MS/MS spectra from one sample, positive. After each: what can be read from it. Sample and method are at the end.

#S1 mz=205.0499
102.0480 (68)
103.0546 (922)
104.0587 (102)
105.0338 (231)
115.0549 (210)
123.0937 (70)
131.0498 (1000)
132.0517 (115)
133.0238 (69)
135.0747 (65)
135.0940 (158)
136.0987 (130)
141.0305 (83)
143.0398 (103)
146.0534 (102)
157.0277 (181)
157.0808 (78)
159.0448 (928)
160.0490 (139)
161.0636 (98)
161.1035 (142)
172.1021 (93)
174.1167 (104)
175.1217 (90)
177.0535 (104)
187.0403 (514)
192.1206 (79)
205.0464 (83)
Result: Main product ions: 159.0448 C10H7O2+, 131.0498 C9H7O+. C11H9O4+; most likely C11H8O4 as [M+H]+. No structure assigned. RT 3.1 min.

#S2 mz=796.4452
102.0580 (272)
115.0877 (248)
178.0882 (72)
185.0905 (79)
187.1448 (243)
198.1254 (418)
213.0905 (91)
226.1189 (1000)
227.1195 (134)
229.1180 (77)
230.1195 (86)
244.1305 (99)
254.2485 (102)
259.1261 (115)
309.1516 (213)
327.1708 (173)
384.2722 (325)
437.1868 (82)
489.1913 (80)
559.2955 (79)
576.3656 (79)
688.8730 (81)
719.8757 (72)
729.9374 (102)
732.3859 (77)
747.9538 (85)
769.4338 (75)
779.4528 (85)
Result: Unassigned. RT 5.5 min.

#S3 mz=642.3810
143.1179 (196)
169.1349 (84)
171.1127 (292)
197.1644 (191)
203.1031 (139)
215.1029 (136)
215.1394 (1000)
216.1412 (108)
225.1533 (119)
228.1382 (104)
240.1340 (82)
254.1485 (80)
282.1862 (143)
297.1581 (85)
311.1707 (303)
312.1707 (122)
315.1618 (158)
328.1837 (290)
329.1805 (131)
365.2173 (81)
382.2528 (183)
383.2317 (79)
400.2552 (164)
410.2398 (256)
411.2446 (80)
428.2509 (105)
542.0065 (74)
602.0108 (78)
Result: Peaks explained: 215.1394 C10H19N2O3+, 171.1127 C8H15N2O2+. C29H52N7O9+; most likely C29H51N7O9 as [M+H]+. No structure assigned. RT 3.1 min.

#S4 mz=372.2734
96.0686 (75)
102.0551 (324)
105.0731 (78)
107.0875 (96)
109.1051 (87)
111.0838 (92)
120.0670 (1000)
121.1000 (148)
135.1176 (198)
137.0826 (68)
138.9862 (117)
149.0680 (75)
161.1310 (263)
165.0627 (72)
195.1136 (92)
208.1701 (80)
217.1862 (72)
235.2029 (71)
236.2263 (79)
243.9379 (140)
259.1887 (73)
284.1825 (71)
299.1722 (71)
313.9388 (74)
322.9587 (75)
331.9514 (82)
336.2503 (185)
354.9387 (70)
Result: Assigned ions: 208.1701 C13H22NO+, 135.1176 C10H15+, 120.0670 C4H10NO3+, 102.0551 C4H8NO2+. C20H38NO5+; most likely C20H37NO5 as [M+H]+. No structure assigned. RT 4.1 min.
Structure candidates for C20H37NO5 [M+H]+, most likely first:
CCCCCCCCC(=O)CCCCCCC(=O)NC(C(=O)O)C(C)O (in silico) 0.13
not listed 0.87

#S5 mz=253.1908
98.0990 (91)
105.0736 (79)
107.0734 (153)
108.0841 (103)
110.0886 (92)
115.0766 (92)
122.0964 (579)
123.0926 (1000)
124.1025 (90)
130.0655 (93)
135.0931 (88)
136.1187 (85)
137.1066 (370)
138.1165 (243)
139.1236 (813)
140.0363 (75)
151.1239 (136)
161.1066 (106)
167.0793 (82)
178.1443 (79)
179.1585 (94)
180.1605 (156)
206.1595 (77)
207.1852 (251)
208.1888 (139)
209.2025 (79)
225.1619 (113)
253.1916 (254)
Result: Assigned ions: 139.1236 C8H15N2+, 137.1066 C8H13N2+, 123.0926 C7H11N2+, 122.0964 C8H12N+. Tentative composition C14H25N2O2+. RT 3.6 min.

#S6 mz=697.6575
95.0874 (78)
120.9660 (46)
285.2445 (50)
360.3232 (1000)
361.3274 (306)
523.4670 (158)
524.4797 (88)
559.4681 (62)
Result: The ion is C44H86N2NaO2+. This ion alone may not settle the call. RT 8.4 min.

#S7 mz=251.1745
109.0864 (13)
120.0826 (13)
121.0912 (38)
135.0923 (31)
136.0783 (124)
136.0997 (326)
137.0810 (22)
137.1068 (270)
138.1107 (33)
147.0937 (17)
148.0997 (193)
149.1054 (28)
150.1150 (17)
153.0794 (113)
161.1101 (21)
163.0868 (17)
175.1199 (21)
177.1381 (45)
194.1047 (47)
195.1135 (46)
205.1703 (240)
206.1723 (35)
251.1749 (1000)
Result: Fragments: 205.1703 C13H21N2+, 195.1135 C10H15N2O2+, 177.1381 C11H17N2+, 137.1068 C8H13N2+. C14H23N2O2+; most likely C14H22N2O2 as [M+H]+. No structure assigned. Class: Carboxylic acids and derivatives. RT 3.3 min.

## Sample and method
Organism or sample type: Bacillus subtilis
Instrument: maXis
Genotype: morphotype S
Strain: EA-CB0015
Project: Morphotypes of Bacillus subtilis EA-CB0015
